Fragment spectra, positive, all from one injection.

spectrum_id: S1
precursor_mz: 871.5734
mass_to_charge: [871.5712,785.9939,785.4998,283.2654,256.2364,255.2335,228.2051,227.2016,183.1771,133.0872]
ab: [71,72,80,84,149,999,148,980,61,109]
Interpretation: Not annotated. RT 10.0 min.

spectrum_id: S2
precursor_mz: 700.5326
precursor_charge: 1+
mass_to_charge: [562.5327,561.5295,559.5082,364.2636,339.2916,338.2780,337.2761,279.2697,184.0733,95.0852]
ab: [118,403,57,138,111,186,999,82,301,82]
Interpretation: Composition C39H75NO7P+; not identified further. RT 10.4 min.

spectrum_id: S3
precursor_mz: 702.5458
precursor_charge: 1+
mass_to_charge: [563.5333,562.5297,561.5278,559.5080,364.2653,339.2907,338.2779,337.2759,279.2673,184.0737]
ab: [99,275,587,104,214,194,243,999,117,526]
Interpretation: Assigned ions: 561.5278 C37H69O3+, 337.2759 C21H37O3+, 184.0737 C5H15NO4P+. Composition C39H77NO7P+; not identified further. RT 10.4 min.

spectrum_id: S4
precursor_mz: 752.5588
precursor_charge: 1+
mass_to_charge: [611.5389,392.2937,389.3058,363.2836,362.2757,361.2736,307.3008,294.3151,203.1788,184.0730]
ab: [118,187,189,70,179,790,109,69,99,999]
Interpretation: Assigned ions: 389.3058 C25H41O3+, 361.2736 C23H37O3+, 307.3008 C21H39O+, 184.0730 C5H15NO4P+. Composition C43H79NO7P+; not identified further. RT 13.1 min.

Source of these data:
Source given for the study: food metagenome
Mass spectrometer: maXis
Study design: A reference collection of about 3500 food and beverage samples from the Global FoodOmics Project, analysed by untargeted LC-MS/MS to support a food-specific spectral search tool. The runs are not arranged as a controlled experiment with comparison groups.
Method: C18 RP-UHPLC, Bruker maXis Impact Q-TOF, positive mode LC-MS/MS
Extract: ethanol
Material: food and beverage
Study: Global Foodomics dataset 3500
Keywords: food
Accession: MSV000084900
